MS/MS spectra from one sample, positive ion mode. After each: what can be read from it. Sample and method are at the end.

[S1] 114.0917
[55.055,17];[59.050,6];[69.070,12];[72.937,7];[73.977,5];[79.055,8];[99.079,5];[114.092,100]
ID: Ion formula C6H12NO+; adduct and structure open. RT = 524 s.
Peaks: 55.055 C4H7+; 59.050 C3H7O+; 69.070 C5H9+; 79.055 C6H7+; 114.092 precursor

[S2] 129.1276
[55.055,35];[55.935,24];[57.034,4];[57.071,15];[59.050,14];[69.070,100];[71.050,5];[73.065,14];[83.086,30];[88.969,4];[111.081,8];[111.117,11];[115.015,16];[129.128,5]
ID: Ion C8H17O+, likely [M+H]+ of C8H16O; structure open. RT = 492 s.
Peaks: 55.055 C4H7+; 57.034 C3H5O+; 57.071 C4H9+; 59.050 C3H7O+; 69.070 C5H9+; 71.050 C4H7O+; 73.065 C4H9O+; 83.086 C6H11+; 111.117 C8H15+; 129.128 precursor
Structure candidates for C8H16O [M+H]+, most likely first: 1-Octen-3-ol, C=CC(O)CCCCC 9%; 2,5-dimethylhexanal, CC(C)CCC(C)C=O 4%; 2-methylheptanal, CCCCCC(C)C=O 3%; something else 84%

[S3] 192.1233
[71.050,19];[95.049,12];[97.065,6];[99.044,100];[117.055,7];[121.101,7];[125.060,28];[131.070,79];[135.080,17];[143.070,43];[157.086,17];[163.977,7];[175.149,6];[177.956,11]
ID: Ion C8H18NO4+, likely [M+NH4]+ of C8H14O4; structure open. RT = 546 s.
Peaks: 71.050 C4H7O+; 95.049 C6H7O+; 97.065 C6H9O+; 99.044 C5H7O2+; 117.055 C5H9O3+; 125.060 C7H9O2+; 131.070 C6H11O3+; 143.070 C7H11O3+; 157.086 C8H13O3+
Structure candidates for C8H14O4 [M+NH4]+, most likely first: methyl 3-(2-methyl-1,3-dioxolan-2-yl)propanoate, COC(=O)CCC1(C)OCCO1 6%; methyl 4-[(2S,3S)-3-(hydroxymethyl)oxiran-2-yl]butanoate, COC(=O)CCCC1OC1CO 4%; something else 90%

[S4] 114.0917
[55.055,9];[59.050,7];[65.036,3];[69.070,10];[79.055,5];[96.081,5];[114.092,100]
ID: Ion C6H12NO+, likely [M+H]+ of C6H11NO; structure open. RT = 511 s.
Peaks: 55.055 C4H7+; 59.050 C3H7O+; 69.070 C5H9+; 79.055 C6H7+; 96.081 C6H10N+; 114.092 precursor
Structure candidates for C6H11NO [M+H]+, most likely first: Caprolactam, OC1=NCCCCC1 17%; 3-hydroxy-2,3-dimethylbutanenitrile, CC(C#N)C(C)(C)O 4%; something else 79%

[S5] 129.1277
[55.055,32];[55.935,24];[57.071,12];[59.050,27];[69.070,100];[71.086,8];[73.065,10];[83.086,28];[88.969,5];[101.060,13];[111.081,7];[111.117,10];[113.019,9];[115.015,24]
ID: Ion C8H17O+, likely [M+H]+ of C8H16O; structure open. RT = 539 s.
Peaks: 55.055 C4H7+; 57.071 C4H9+; 59.050 C3H7O+; 69.070 C5H9+; 71.086 C5H11+; 73.065 C4H9O+; 83.086 C6H11+; 111.117 C8H15+
Structure candidates for C8H16O [M+H]+, most likely first: 1-Octen-3-ol, C=CC(O)CCCCC 9%; 2,5-dimethylhexanal, CC(C)CCC(C)C=O 4%; 2-methylheptanal, CCCCCC(C)C=O 3%; something else 84%

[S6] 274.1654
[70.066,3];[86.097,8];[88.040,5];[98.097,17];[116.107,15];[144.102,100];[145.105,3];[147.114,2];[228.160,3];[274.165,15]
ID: Ion C13H24NO5+; neutral C13H23NO5, RDBE 3; structure open. RT = 492 s.
Peaks: 86.097 C5H12N+; 88.040 C3H6NO2+; 98.097 C6H12N+; 116.107 C6H14NO+; 144.102 C7H14NO2+; 274.165 precursor

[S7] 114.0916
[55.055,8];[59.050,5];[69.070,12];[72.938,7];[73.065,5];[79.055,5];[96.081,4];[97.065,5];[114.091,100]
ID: Ion formula C6H12NO+; adduct and structure open. RT = 545 s.
Peaks: 55.055 C4H7+; 59.050 C3H7O+; 69.070 C5H9+; 73.065 C4H9O+; 79.055 C6H7+; 96.081 C6H10N+; 97.065 C6H9O+; 114.091 precursor

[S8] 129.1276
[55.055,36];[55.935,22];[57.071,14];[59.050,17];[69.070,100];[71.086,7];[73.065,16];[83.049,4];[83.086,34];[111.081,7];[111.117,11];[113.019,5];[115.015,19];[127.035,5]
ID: Ion C8H17O+, likely [M+H]+ of C8H16O; structure open. RT = 505 s.
Peaks: 55.055 C4H7+; 57.071 C4H9+; 59.050 C3H7O+; 69.070 C5H9+; 71.086 C5H11+; 73.065 C4H9O+; 83.086 C6H11+; 111.117 C8H15+
Structure candidates for C8H16O [M+H]+, most likely first: 1-Octen-3-ol, C=CC(O)CCCCC 9%; 2,5-dimethylhexanal, CC(C)CCC(C)C=O 4%; 2-methylheptanal, CCCCCC(C)C=O 3%; something else 84%

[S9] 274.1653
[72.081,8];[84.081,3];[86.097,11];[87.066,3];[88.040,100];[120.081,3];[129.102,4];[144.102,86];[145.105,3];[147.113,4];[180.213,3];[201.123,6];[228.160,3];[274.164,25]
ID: Best ion formula, uncertain: C13H24NO5+. RT = 510 s.
Peaks: 72.081 C4H10N+; 86.097 C5H12N+; 88.040 C3H6NO2+; 144.102 C7H14NO2+; 274.164 precursor

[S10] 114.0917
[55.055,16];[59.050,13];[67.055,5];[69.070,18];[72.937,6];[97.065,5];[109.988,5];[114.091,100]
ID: Ion formula C6H12NO+; adduct and structure open. RT = 531 s.
Peaks: 55.055 C4H7+; 59.050 C3H7O+; 67.055 C5H7+; 69.070 C5H9+; 97.065 C6H9O+; 114.091 precursor

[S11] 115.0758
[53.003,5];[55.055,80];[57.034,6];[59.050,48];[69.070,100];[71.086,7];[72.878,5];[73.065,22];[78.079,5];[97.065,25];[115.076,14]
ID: Ion C6H11O2+, likely [M+H]+ of C6H10O2; structure open. Class: Lactones. RT = 484 s.
Peaks: 53.003 C3HO+; 55.055 C4H7+; 57.034 C3H5O+; 59.050 C3H7O+; 69.070 C5H9+; 71.086 C5H11+; 73.065 C4H9O+; 97.065 C6H9O+; 115.076 precursor

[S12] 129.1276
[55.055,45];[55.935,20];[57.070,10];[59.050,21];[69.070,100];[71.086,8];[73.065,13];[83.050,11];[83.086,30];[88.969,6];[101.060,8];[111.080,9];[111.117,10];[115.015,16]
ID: Ion C8H17O+, likely [M+H]+ of C8H16O; structure open. RT = 479 s.
Peaks: 55.055 C4H7+; 57.070 C4H9+; 59.050 C3H7O+; 69.070 C5H9+; 71.086 C5H11+; 73.065 C4H9O+; 83.086 C6H11+; 111.117 C8H15+
Structure candidates for C8H16O [M+H]+, most likely first: 1-Octen-3-ol, C=CC(O)CCCCC 9%; 2,5-dimethylhexanal, CC(C)CCC(C)C=O 4%; 2-methylheptanal, CCCCCC(C)C=O 3%; something else 84%

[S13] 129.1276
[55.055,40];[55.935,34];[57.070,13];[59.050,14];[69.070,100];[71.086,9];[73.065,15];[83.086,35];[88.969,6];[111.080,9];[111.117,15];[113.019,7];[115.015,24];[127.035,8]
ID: Ion C8H17O+, likely [M+H]+ of C8H16O; structure open. RT = 518 s.
Peaks: 55.055 C4H7+; 57.070 C4H9+; 59.050 C3H7O+; 69.070 C5H9+; 71.086 C5H11+; 73.065 C4H9O+; 83.086 C6H11+; 111.117 C8H15+
Structure candidates for C8H16O [M+H]+, most likely first: 1-Octen-3-ol, C=CC(O)CCCCC 9%; 2,5-dimethylhexanal, CC(C)CCC(C)C=O 4%; 2-methylheptanal, CCCCCC(C)C=O 3%; something else 84%

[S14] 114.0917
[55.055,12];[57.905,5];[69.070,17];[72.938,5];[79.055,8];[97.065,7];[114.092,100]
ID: Ion formula C6H12NO+; adduct and structure open. RT = 485 s.
Peaks: 55.055 C4H7+; 69.070 C5H9+; 79.055 C6H7+; 97.065 C6H9O+; 114.092 precursor

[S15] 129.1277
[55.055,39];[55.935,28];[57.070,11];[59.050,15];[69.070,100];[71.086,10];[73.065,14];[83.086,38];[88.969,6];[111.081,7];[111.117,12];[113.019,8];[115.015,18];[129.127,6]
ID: Ion C8H17O+, likely [M+H]+ of C8H16O; structure open. RT = 498 s.
Peaks: 55.055 C4H7+; 57.070 C4H9+; 59.050 C3H7O+; 69.070 C5H9+; 71.086 C5H11+; 73.065 C4H9O+; 83.086 C6H11+; 111.117 C8H15+; 129.127 precursor
Structure candidates for C8H16O [M+H]+, most likely first: 1-Octen-3-ol, C=CC(O)CCCCC 9%; 2,5-dimethylhexanal, CC(C)CCC(C)C=O 4%; 2-methylheptanal, CCCCCC(C)C=O 3%; something else 84%

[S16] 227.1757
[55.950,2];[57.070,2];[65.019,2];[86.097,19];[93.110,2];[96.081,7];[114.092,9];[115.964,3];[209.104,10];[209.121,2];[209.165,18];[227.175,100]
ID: Ion formula C12H23N2O2+; adduct and structure open. RT = 478 s.
Peaks: 57.070 C4H9+; 86.097 C5H12N+; 96.081 C6H10N+; 114.092 C6H12NO+; 209.165 C12H21N2O+; 227.175 precursor

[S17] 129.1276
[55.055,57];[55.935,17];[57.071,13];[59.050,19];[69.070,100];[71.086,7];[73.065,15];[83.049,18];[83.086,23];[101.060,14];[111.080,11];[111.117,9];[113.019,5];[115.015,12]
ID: Ion C8H17O+, likely [M+H]+ of C8H16O; structure open. RT = 472 s.
Peaks: 55.055 C4H7+; 57.071 C4H9+; 59.050 C3H7O+; 69.070 C5H9+; 71.086 C5H11+; 73.065 C4H9O+; 83.086 C6H11+; 111.117 C8H15+
Structure candidates for C8H16O [M+H]+, most likely first: 1-Octen-3-ol, C=CC(O)CCCCC 9%; 2,5-dimethylhexanal, CC(C)CCC(C)C=O 4%; 2-methylheptanal, CCCCCC(C)C=O 3%; something else 84%

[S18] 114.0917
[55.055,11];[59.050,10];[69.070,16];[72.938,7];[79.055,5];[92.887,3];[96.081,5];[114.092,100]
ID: Ion C6H12NO+, likely [M+H]+ of C6H11NO; structure open. RT = 517 s.
Peaks: 55.055 C4H7+; 59.050 C3H7O+; 69.070 C5H9+; 79.055 C6H7+; 96.081 C6H10N+; 114.092 precursor
Structure candidates for C6H11NO [M+H]+, most likely first: Caprolactam, OC1=NCCCCC1 17%; 3-hydroxy-2,3-dimethylbutanenitrile, CC(C#N)C(C)(C)O 4%; something else 79%

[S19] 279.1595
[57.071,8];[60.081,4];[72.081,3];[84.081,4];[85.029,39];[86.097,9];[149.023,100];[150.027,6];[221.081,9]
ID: Ion C16H23O4+, likely [M+H]+ of C16H22O4; structure open. Class: Benzene and substituted derivatives. RT = 463 s.
Peaks: 57.071 C4H9+; 85.029 C4H5O2+; 149.023 C8H5O3+; 221.081 C12H13O4+
Structure candidates for C16H22O4 [M+H]+, most likely first: Dibutyl phthalate, CCCCOC(=O)c1ccccc1C(=O)OCCCC 49%; Diisobutyl phthalate, CC(C)COC(=O)c1ccccc1C(=O)OCC(C)C 8%; MEHP, CCCCC(CC)COC(=O)c1ccccc1C(=O)O 4%; Octyl hydrogen phthalate, CCCCCCCCOC(=O)c1ccccc1C(=O)O 3%; something else 36%

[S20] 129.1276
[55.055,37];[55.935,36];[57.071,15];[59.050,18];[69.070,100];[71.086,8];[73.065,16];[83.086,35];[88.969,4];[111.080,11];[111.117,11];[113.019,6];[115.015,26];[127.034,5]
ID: Ion C8H17O+, likely [M+H]+ of C8H16O; structure open. RT = 512 s.
Peaks: 55.055 C4H7+; 57.071 C4H9+; 59.050 C3H7O+; 69.070 C5H9+; 71.086 C5H11+; 73.065 C4H9O+; 83.086 C6H11+; 111.117 C8H15+
Structure candidates for C8H16O [M+H]+, most likely first: 1-Octen-3-ol, C=CC(O)CCCCC 9%; 2,5-dimethylhexanal, CC(C)CCC(C)C=O 4%; 2-methylheptanal, CCCCCC(C)C=O 3%; something else 84%

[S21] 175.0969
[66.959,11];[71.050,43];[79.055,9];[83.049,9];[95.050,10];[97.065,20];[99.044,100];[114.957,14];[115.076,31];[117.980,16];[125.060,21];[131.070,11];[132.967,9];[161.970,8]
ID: Ion formula C8H15O4+; adduct and structure open. RT = 548 s.
Peaks: 71.050 C4H7O+; 79.055 C6H7+; 83.049 C5H7O+; 95.050 C6H7O+; 97.065 C6H9O+; 99.044 C5H7O2+; 115.076 C6H11O2+; 125.060 C7H9O2+; 131.070 C6H11O3+

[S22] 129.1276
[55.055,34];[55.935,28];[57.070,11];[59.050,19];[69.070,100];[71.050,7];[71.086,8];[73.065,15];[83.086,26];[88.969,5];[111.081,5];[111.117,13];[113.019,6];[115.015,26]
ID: Ion C8H17O+, likely [M+H]+ of C8H16O; structure open. RT = 532 s.
Peaks: 55.055 C4H7+; 57.070 C4H9+; 59.050 C3H7O+; 69.070 C5H9+; 71.050 C4H7O+; 71.086 C5H11+; 73.065 C4H9O+; 83.086 C6H11+; 111.117 C8H15+
Structure candidates for C8H16O [M+H]+, most likely first: 1-Octen-3-ol, C=CC(O)CCCCC 9%; 2,5-dimethylhexanal, CC(C)CCC(C)C=O 4%; 2-methylheptanal, CCCCCC(C)C=O 3%; something else 84%

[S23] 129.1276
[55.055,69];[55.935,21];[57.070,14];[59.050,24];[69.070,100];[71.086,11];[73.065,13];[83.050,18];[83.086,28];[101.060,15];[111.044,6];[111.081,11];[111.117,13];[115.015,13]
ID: Ion C8H17O+, likely [M+H]+ of C8H16O; structure open. RT = 466 s.
Peaks: 55.055 C4H7+; 57.070 C4H9+; 59.050 C3H7O+; 69.070 C5H9+; 71.086 C5H11+; 73.065 C4H9O+; 83.086 C6H11+; 111.117 C8H15+
Structure candidates for C8H16O [M+H]+, most likely first: 1-Octen-3-ol, C=CC(O)CCCCC 9%; 2,5-dimethylhexanal, CC(C)CCC(C)C=O 4%; 2-methylheptanal, CCCCCC(C)C=O 3%; something else 84%

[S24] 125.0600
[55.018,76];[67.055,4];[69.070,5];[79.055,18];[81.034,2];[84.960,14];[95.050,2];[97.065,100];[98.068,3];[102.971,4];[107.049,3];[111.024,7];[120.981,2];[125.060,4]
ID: Ion formula C7H9O2+; adduct and structure open. RT = 547 s.
Peaks: 55.018 C3H3O+; 67.055 C5H7+; 69.070 C5H9+; 79.055 C6H7+; 97.065 C6H9O+; 125.060 precursor

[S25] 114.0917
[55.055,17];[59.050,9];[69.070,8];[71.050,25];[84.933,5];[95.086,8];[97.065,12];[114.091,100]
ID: Ion formula C6H12NO+; adduct and structure open. RT = 471 s.
Peaks: 55.055 C4H7+; 59.050 C3H7O+; 69.070 C5H9+; 71.050 C4H7O+; 97.065 C6H9O+; 114.091 precursor

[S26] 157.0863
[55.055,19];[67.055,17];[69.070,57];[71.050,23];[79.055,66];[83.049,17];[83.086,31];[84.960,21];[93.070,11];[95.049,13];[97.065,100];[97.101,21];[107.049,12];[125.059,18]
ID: Ion formula C8H13O3+; adduct and structure open. RT = 537 s.
Peaks: 55.055 C4H7+; 67.055 C5H7+; 69.070 C5H9+; 71.050 C4H7O+; 79.055 C6H7+; 83.049 C5H7O+; 83.086 C6H11+; 93.070 C7H9+; 95.049 C6H7O+; 97.065 C6H9O+; 107.049 C7H7O+; 125.059 C7H9O2+

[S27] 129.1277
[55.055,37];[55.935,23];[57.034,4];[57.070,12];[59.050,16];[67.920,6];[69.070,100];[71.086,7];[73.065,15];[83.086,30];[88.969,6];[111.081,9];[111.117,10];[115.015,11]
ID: Ion C8H17O+, likely [M+H]+ of C8H16O; structure open. RT = 485 s.
Peaks: 55.055 C4H7+; 57.034 C3H5O+; 57.070 C4H9+; 59.050 C3H7O+; 69.070 C5H9+; 71.086 C5H11+; 73.065 C4H9O+; 83.086 C6H11+; 111.117 C8H15+
Structure candidates for C8H16O [M+H]+, most likely first: 1-Octen-3-ol, C=CC(O)CCCCC 9%; 2,5-dimethylhexanal, CC(C)CCC(C)C=O 4%; 2-methylheptanal, CCCCCC(C)C=O 3%; something else 84%

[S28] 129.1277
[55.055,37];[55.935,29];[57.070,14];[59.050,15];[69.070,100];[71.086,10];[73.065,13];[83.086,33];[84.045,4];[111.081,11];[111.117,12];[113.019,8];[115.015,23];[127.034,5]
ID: Ion C8H17O+, likely [M+H]+ of C8H16O; structure open. RT = 525 s.
Peaks: 55.055 C4H7+; 57.070 C4H9+; 59.050 C3H7O+; 69.070 C5H9+; 71.086 C5H11+; 73.065 C4H9O+; 83.086 C6H11+; 111.117 C8H15+
Structure candidates for C8H16O [M+H]+, most likely first: 1-Octen-3-ol, C=CC(O)CCCCC 9%; 2,5-dimethylhexanal, CC(C)CCC(C)C=O 4%; 2-methylheptanal, CCCCCC(C)C=O 3%; something else 84%

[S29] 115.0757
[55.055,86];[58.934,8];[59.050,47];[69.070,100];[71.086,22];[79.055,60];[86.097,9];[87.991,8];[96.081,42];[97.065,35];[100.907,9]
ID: Ion C6H11O2+, likely [M+H]+ of C6H10O2; structure open. RT = 504 s.
Peaks: 55.055 C4H7+; 59.050 C3H7O+; 69.070 C5H9+; 71.086 C5H11+; 79.055 C6H7+; 97.065 C6H9O+

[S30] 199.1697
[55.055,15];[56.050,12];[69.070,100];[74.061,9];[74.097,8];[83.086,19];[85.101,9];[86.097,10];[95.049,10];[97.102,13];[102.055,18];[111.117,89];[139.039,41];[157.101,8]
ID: Ion formula C12H23O2+; adduct and structure open. RT = 467 s.
Peaks: 55.055 C4H7+; 69.070 C5H9+; 83.086 C6H11+; 85.101 C6H13+; 95.049 C6H7O+; 97.102 C7H13+; 111.117 C8H15+

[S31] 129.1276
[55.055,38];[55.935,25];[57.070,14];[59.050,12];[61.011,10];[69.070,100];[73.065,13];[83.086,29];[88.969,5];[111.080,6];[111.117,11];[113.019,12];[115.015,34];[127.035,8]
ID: Ion C8H17O+, likely [M+H]+ of C8H16O; structure open. RT = 545 s.
Peaks: 55.055 C4H7+; 57.070 C4H9+; 59.050 C3H7O+; 69.070 C5H9+; 73.065 C4H9O+; 83.086 C6H11+; 111.117 C8H15+
Structure candidates for C8H16O [M+H]+, most likely first: 1-Octen-3-ol, C=CC(O)CCCCC 25%; something else 75%

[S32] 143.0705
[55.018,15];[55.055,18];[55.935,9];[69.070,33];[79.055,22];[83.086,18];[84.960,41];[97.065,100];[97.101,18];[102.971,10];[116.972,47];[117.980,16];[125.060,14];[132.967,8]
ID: Ion C7H11O3+, likely [M+H]+ of C7H10O3; structure open. RT = 541 s.
Peaks: 55.018 C3H3O+; 55.055 C4H7+; 69.070 C5H9+; 79.055 C6H7+; 97.065 C6H9O+; 125.060 C7H9O2+
Structure candidates for C7H10O3 [M+H]+, most likely first: 5-Ethyl-3-hydroxy-4-methyl-2(5H)-furanone, (+)-, CCC1OC(=O)C(O)=C1C 28%; something else 72%

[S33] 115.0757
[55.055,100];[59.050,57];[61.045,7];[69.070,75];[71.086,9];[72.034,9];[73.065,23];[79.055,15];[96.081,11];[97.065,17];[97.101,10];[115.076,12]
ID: Ion C6H11O2+, likely [M+H]+ of C6H10O2; structure open. RT = 497 s.
Peaks: 55.055 C4H7+; 59.050 C3H7O+; 69.070 C5H9+; 71.086 C5H11+; 73.065 C4H9O+; 79.055 C6H7+; 97.065 C6H9O+; 115.076 precursor

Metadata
Sample origin: Pavona decussata
Instrument: ThermoTM Q-ExactiveTM mass spectrometer
Preparation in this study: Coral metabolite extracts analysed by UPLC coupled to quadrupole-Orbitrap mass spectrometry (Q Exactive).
This injection: material: coral
Study: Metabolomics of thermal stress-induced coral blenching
